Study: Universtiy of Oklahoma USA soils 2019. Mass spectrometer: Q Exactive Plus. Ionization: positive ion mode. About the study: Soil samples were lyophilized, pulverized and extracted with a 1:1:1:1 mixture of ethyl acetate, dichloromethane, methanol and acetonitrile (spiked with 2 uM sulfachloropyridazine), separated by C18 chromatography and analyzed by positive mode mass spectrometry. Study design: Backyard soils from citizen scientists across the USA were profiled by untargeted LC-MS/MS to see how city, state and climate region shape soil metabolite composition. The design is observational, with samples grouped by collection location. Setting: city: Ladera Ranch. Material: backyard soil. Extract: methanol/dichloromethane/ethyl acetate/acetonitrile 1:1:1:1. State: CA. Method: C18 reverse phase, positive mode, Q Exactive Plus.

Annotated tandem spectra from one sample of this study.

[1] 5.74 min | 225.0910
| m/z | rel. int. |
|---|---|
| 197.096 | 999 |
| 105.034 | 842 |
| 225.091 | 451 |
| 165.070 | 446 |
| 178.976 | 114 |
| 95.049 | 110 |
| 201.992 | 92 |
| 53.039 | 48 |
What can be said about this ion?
Ion formula C15H13O2+; adduct and structure open.
Peaks:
  225.091 = C15H13O2+ precursor
  197.096 = C14H13O+
  165.070 = C13H9+
  105.034 = C7H5O+
  95.049 = C6H7O+
  53.039 = C4H5+

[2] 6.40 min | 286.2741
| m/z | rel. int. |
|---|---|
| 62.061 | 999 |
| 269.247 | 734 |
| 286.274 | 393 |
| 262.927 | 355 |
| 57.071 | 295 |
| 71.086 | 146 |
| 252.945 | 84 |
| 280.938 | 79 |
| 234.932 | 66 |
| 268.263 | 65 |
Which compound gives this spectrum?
[M+H]+ of NAE 15:0, C17H35NO2 (rule-based lipid annotation).
Peaks:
  286.274 = C17H36NO2+ precursor
  269.247 = C17H33O2+
  268.263 = C17H34NO+
  71.086 = C5H11+
  62.061 = C2H8NO+
  57.071 = C4H9+

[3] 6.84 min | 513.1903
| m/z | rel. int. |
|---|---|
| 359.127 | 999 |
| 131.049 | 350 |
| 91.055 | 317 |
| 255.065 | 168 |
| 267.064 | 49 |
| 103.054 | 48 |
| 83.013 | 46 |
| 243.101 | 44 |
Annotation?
Ion C31H29O7+, likely [M+H]+ of C31H28O7; structure open.
Structure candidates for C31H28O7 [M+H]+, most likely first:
  COc1cc(O)c(C(c2ccccc2)c2c(O)c(C)c(O)c3c2OC(c2ccccc2)CC3=O)c(O)c1C: 0.10
  something else: 0.90
Peaks:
  359.127 = C23H19O4+
  255.065 = C15H11O4+
  243.101 = C15H15O3+
  131.049 = C9H7O+
  103.054 = C8H7+
  91.055 = C7H7+
  83.013 = C4H3O2+

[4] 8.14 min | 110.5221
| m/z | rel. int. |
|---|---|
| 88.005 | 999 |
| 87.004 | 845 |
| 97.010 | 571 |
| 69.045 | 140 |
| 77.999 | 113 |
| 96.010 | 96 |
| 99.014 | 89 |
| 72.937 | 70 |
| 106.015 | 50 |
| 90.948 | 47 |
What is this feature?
No annotation.

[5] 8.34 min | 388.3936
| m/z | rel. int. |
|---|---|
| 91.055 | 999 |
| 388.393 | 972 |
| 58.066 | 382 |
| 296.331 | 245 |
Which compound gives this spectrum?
[M]+ of C27H50N: N-Benzyldimethylstearyl ammonium, CCCCCCCCCCCCCCCCCC[N+](C)(C)Cc1ccccc1, or an isomer much like it.
Structure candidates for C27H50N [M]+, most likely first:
  N-Benzyldimethylstearyl ammonium, CCCCCCCCCCCCCCCCCC[N+](C)(C)Cc1ccccc1: 0.97
  something else: 0.03
Peaks:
  388.393 = C27H50N+ precursor
  296.331 = C20H42N+
  91.055 = C7H7+
  58.066 = C3H8N+

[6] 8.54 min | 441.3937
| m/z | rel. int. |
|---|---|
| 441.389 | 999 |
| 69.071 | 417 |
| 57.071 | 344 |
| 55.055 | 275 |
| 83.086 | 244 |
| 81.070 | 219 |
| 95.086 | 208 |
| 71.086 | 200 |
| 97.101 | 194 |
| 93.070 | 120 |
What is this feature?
[M+H]+ of C27H52O4. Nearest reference: MG 24:1; the fit is partial.
Peaks:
  97.101 = C7H13+
  95.086 = C7H11+
  93.070 = C7H9+
  83.086 = C6H11+
  81.070 = C6H9+
  71.086 = C5H11+
  69.071 = C5H9+
  57.071 = C4H9+
  55.055 = C4H7+

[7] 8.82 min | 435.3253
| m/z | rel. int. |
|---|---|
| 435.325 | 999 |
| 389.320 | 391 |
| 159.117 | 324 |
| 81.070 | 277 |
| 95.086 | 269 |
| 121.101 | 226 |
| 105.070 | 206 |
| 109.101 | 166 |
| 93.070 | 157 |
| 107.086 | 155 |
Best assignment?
Ion formula C30H43O2+; adduct and structure open.
Peaks:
  435.325 = C30H43O2+ precursor
  389.320 = C29H41+
  159.117 = C12H15+
  121.101 = C9H13+
  109.101 = C8H13+
  107.086 = C8H11+
  105.070 = C8H9+
  95.086 = C7H11+
  93.070 = C7H9+
  81.070 = C6H9+

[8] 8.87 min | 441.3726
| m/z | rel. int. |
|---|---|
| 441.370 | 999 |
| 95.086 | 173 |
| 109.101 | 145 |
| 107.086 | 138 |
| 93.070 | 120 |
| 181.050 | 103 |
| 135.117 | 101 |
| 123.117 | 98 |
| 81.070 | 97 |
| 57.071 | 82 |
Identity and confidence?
C30H48O2, [M+H]+: 11-oxo-alpha-amyrin or an isomer (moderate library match). C1CC2(C)CCC(C)C(C)C2C2=CC(=O)C3C4(C)CCC(O)C(C)(C)C4CCC3(C)C12C.
Peaks:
  441.370 = C30H49O2+ precursor
  135.117 = C10H15+
  123.117 = C9H15+
  109.101 = C8H13+
  107.086 = C8H11+
  95.086 = C7H11+
  93.070 = C7H9+
  81.070 = C6H9+
  57.071 = C4H9+

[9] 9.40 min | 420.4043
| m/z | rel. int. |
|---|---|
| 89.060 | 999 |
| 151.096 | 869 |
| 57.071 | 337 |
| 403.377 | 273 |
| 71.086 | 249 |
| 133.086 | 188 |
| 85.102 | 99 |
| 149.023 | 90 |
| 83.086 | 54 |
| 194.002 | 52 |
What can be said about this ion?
Ion C24H54NO4+, likely [M+NH4]+ of C24H50O4; structure open. Likely class: Organooxygen compounds.
Structure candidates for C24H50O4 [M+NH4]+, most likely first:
  2-[2-(2-octadecoxyethoxy)ethoxy]ethanol, CCCCCCCCCCCCCCCCCCOCCOCCOCCO: 0.46
  CC(C)CCCCCCCCCCCCCCCOCCOCCOCCO (in silico): 0.06
  something else: 0.48
Peaks:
  403.377 = C24H51O4+
  151.096 = C6H15O4+
  85.102 = C6H13+
  83.086 = C6H11+
  71.086 = C5H11+
  57.071 = C4H9+

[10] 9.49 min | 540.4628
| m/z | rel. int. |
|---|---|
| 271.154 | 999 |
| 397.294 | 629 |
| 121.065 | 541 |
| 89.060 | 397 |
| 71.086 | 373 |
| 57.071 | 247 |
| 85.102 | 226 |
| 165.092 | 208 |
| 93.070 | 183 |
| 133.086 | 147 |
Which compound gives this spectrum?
Ion C32H62NO5+, likely [M+NH4]+ of C32H58O5; structure open.
Peaks:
  397.294 = C23H41O5+
  271.154 = C14H23O5+
  165.092 = C10H13O2+
  121.065 = C8H9O+
  93.070 = C7H9+
  85.102 = C6H13+
  71.086 = C5H11+
  57.071 = C4H9+

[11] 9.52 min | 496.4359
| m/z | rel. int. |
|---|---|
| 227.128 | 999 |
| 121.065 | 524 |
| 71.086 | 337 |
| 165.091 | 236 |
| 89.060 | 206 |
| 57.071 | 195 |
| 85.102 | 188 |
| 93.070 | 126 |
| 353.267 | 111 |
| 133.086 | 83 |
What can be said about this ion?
Level 4: C30H57NO4 | [M+H]+.
Peaks:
  227.128 = C12H19O4+
  165.091 = C10H13O2+
  121.065 = C8H9O+
  93.070 = C7H9+
  85.102 = C6H13+
  71.086 = C5H11+
  57.071 = C4H9+

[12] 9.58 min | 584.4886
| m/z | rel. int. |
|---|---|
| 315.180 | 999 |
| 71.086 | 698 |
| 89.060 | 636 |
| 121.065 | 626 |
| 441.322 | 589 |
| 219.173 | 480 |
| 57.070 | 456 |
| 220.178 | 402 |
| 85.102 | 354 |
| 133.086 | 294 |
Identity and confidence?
Ion C34H66NO6+, likely [M+NH4]+ of C34H62O6; structure open.
Peaks:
  441.322 = C25H45O6+
  315.180 = C16H27O6+
  121.065 = C8H9O+
  85.102 = C6H13+
  71.086 = C5H11+
  57.070 = C4H9+

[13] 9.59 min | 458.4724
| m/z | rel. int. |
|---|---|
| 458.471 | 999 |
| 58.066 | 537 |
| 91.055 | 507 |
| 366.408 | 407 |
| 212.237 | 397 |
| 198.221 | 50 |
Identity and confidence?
Ion formula C32H60N+; adduct and structure open. Likely class: Benzene and substituted derivatives.
Peaks:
  458.471 = C32H60N+ precursor
  366.408 = C25H52N+
  212.237 = C14H30N+
  198.221 = C13H28N+
  91.055 = C7H7+
  58.066 = C3H8N+

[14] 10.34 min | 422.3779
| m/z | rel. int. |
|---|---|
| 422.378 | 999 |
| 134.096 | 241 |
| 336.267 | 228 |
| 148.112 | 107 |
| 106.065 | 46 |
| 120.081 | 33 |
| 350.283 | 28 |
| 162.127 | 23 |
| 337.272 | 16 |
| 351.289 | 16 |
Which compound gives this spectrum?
Ion formula C30H48N+; adduct and structure open.
Peaks:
  422.378 = C30H48N+ precursor
  350.283 = C25H36N+
  336.267 = C24H34N+
  162.127 = C11H16N+
  148.112 = C10H14N+
  134.096 = C9H12N+
  120.081 = C8H10N+
  106.065 = C7H8N+
